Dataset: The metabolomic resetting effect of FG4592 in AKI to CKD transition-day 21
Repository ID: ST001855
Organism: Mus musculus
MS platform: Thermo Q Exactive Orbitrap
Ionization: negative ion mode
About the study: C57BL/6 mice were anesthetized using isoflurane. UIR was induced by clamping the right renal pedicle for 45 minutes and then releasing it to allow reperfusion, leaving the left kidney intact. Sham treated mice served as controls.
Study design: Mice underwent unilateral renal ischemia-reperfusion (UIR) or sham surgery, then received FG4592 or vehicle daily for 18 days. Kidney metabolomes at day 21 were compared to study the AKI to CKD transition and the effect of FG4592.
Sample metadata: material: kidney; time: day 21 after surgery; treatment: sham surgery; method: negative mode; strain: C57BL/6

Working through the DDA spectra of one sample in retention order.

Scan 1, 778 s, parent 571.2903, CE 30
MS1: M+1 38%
(78.957, 9) "O3P-"
(152.995, 100) "C3H6O5P-"
(153.998, 3)
(171.005, 5)
(223.001, 9)
(241.012, 22)
(255.233, 52) "C16H31O2-"
(256.236, 4)
(259.023, 3)
(315.050, 21)
(391.236, 3)
(392.236, 4)
(393.236, 3)
(571.291, 17)
Interpretation: [M-H]- of LPI 16:0, C25H49O12P (rule-based lipid annotation).

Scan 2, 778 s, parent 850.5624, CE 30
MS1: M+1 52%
(59.012, 5) "C2H3O2-"
(78.958, 3)
(168.042, 19)
(224.069, 10)
(229.195, 10) "C17H25-"
(255.233, 100) "C16H31O2-"
(256.237, 7)
(259.243, 2)
(279.233, 24) "C18H31O2-"
(283.243, 36) "C21H31-"
(303.233, 28) "C20H31O2-"
(327.198, 2)
(327.233, 61) "C22H31O2-"
(480.310, 10)
Interpretation: [M+HCOO]- of PC 38:6, C46H80NO8P. Estimated probability 0.90.

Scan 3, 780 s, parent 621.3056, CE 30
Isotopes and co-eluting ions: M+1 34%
(78.957, 11) "O3P-"
(152.995, 100) "C3H6O5P-"
(171.005, 4)
(223.001, 11)
(241.012, 31)
(259.023, 3)
(305.249, 76)
(306.252, 8)
(315.050, 25) "C16H11O7-"
(333.060, 3)
(621.306, 9)
Interpretation: LPI 20:3, C29H51O12P, [M-H]-; lysophosphatidylinositol by its class-specific fragments.

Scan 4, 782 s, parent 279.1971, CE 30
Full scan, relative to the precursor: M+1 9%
(59.012, 89) "C2H3O2-"
(99.080, 14)
(113.095, 36) "C7H13O-"
(121.028, 29)
(122.031, 10)
(135.117, 62) "C10H15-"
(163.148, 35) "C12H19-"
(179.107, 89) "C11H15O2-"
(180.109, 10)
(189.164, 59) "C14H21-"
(217.196, 96) "C16H25-"
(232.924, 17)
(261.186, 100) "C17H25O2-"
(279.197, 64)
Interpretation: [M-H]- of FA 17:3;O, C17H28O3; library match, given at the level the spectrum supports. Compound class: fatty acid.

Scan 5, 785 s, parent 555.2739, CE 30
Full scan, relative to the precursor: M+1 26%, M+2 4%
(59.012, 18) "C2H3O2-"
(78.957, 8) "O3P-"
(121.101, 3)
(152.995, 37) "C3H6O5P-"
(171.006, 12)
(177.164, 7) "C13H21-"
(227.032, 4)
(229.196, 19) "C17H25-"
(245.044, 19) "C13H9O5-"
(283.244, 85)
(284.247, 8)
(327.234, 100) "C22H31O2-"
(328.238, 8)
(496.344, 7)
Interpretation: lysophosphatidylglycerol; LPG 22:6; C28H45O9P; [M-H]-.

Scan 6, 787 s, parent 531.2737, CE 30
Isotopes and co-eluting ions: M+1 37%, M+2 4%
(152.995, 10) "C3H6O5P-"
(171.005, 3)
(205.196, 3)
(227.032, 2)
(245.043, 3)
(255.233, 13) "C16H31O2-"
(256.236, 3)
(259.244, 11)
(303.234, 100)
(304.237, 12)
Interpretation: lysophosphatidylglycerol; LPG 20:4; C26H45O9P; [M-H]-.

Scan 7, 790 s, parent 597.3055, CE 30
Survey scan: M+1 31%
(78.957, 10) "O3P-"
(116.927, 20)
(152.995, 100) "C3H6O5P-"
(171.005, 4)
(196.894, 11)
(223.001, 11)
(241.012, 27)
(255.233, 3)
(281.249, 68)
(281.278, 4)
(282.253, 7)
(315.049, 23)
(419.268, 2)
(597.304, 16) "C27H50O12P- precursor"
Interpretation: [M-H]- of LPI 18:1, C27H51O12P (rule-based lipid annotation).

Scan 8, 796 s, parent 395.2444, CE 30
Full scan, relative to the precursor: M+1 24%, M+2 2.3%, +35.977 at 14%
(59.012, 100) "C2H3O2-"
(61.987, 11)
(135.065, 14) "C5H11O4-"
(147.065, 10) "C6H11O4-"
(177.076, 12) "C7H13O5-"
(259.171, 3)
(277.182, 27)
(278.185, 4)
(395.244, 26) "C22H35O6- precursor"
Interpretation: Composition C22H35O6-; not identified further. Estimated probability 1.00.

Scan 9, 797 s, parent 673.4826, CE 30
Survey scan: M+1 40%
(61.986, 5)
(78.958, 35) "O3P-"
(96.968, 7) "H2O4P-"
(152.995, 82) "C3H6O5P-"
(255.233, 100) "C16H31O2-"
(256.236, 16)
(281.249, 81)
(282.253, 7)
(283.265, 2)
(391.227, 4)
(409.237, 5)
(417.241, 3)
Interpretation: [M-H]- of PA 16:0_18:1, C37H71O8P (rule-based lipid annotation).

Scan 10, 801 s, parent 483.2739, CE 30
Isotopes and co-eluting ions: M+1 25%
(61.987, 11)
(78.917, 2)
(78.957, 6) "O3P-"
(80.915, 7)
(152.994, 13) "C3H6O5P-"
(255.233, 100) "C16H31O2-"
(256.238, 9)
Interpretation: [M-H]- of LPG 16:0, C22H45O9P (rule-based lipid annotation).

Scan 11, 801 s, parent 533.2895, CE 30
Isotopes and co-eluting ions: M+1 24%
(152.995, 8) "C3H6O5P-"
(255.233, 3)
(305.249, 100)
(306.253, 11)
Interpretation: Level 3: LPG 20:3 | C26H47O9P | [M-H]-.

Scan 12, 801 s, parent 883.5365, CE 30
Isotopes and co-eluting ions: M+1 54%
(78.957, 34) "O3P-"
(152.995, 52) "C3H6O5P-"
(223.001, 34)
(241.012, 100)
(255.234, 65)
(281.249, 72) "C18H33O2-"
(283.266, 24)
(297.039, 10) "C16H9O6-"
(303.234, 76)
(329.250, 59)
(417.243, 20)
(518.198, 66)
(533.221, 63)
(883.541, 11)
Interpretation: phosphatidylinositol; PI 38:5; C47H81O13P; [M-H]-. Sum composition; the individual chains are not resolved.

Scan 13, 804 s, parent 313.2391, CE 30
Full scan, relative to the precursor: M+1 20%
(108.942, 1)
(127.111, 3) "C8H15O-"
(134.045, 3)
(169.122, 1) "C10H17O2-"
(181.122, 2) "C11H17O2-"
(185.118, 24) "C10H17O3-"
(199.134, 13) "C11H19O3-"
(215.129, 3) "C11H19O4-"
(277.218, 10)
(295.229, 13)
(313.239, 100)
Interpretation: Likely formula C18H34O4 ([M-H]-, ion C18H33O4-). Estimated probability 0.99.
Ranked candidates for C18H34O4 [M-H]-: CCCCCCC1OC1C(O)CCCCCCCCC(=O)O (in silico) (15%) | 8-[3-(1-hydroxyoctyl)oxiran-2-yl]octanoic acid, CCCCCCCC(O)C1OC1CCCCCCCC(=O)O (3%) | not listed (82%)

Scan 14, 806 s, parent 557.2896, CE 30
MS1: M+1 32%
(59.012, 7) "C2H3O2-"
(61.987, 6)
(152.995, 21) "C3H6O5P-"
(171.006, 5)
(224.068, 5)
(231.212, 9) "C17H27-"
(245.043, 8)
(281.249, 23)
(282.253, 7)
(283.265, 6)
(285.259, 39)
(286.263, 5)
(329.249, 100)
(330.252, 11)
Interpretation: [M-H]- of LPG 22:5, C28H47O9P (rule-based lipid annotation).

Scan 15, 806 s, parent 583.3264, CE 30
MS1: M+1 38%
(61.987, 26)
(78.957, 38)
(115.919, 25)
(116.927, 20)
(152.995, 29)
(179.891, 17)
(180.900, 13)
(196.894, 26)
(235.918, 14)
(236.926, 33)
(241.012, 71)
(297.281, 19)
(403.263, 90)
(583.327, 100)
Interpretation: Not annotated.

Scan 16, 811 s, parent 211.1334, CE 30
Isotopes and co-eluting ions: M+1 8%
(109.064, 13) "C7H9O-"
(111.080, 16) "C7H11O-"
(153.055, 6) "C8H9O3-"
(154.062, 58)
(167.143, 100) "C11H19O-"
(168.147, 7)
(211.133, 38) "C12H19O3- precursor"
Interpretation: Likely formula C12H20O3 ([M-H]-, ion C12H19O3-). Estimated probability 0.99.
Ranked candidates for C12H20O3 [M-H]-: 2-tert-butyl-5,5-dimethyl-4-oxohex-2-enoic acid, CC(C)(C)C(=O)C=C(C(=O)O)C(C)(C)C (6%) | 3,3-bis(2-methylpropyl)oxolane-2,5-dione, CC(C)CC1(CC(C)C)CC(=O)OC1=O (6%) | 3,5-ditert-butyl-5-hydroxyfuran-2-one, CC(C)(C)C1=CC(O)(C(C)(C)C)OC1=O (6%) | 3,4-ditert-butyloxolane-2,5-dione, CC(C)(C)C1C(=O)OC(=O)C1C(C)(C)C (3%) | not listed (79%)

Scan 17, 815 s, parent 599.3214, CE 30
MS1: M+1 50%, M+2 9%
(78.957, 8) "O3P-"
(152.995, 100) "C3H6O5P-"
(171.005, 3)
(223.001, 11)
(241.012, 30)
(259.023, 3)
(283.265, 58) "C18H35O2-"
(284.268, 5)
(315.049, 27)
(599.322, 20)
Interpretation: Level 3: LPI 18:0 | C27H53O12P | [M-H]-.

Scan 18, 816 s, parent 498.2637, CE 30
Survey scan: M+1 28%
(59.012, 13) "C2H3O2-"
(78.958, 12) "O3P-"
(140.011, 13) "C2H7NO4P-"
(152.995, 5) "C3H6O5P-"
(196.037, 61)
(203.179, 9) "C15H23-"
(214.049, 16)
(257.228, 37)
(301.218, 100) "C20H29O2-"
(302.222, 13)
(498.262, 3) "C25H41NO7P- precursor"
Interpretation: lysophosphatidylethanolamine; LPE 20:5; C25H42NO7P; [M-H]-.

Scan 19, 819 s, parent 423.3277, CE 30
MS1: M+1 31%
(61.987, 3)
(94.979, 2)
(152.995, 1)
(205.159, 25) "C14H21O-"
(206.162, 2)
(323.205, 2)
(423.328, 100)
Interpretation: Composition C29H43O2-; not identified further. Likely class: Benzene and substituted derivatives. Estimated probability 0.99.

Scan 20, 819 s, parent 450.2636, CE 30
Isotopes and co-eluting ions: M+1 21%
(61.987, 2)
(196.037, 5)
(253.218, 71) "C16H29O2-"
(254.222, 6)
(269.035, 37)
(270.035, 33)
(271.032, 100)
(272.033, 30)
(273.030, 4)
(289.042, 6)
Interpretation: [M-H]- of LPE 16:1, C21H42NO7P (rule-based lipid annotation).
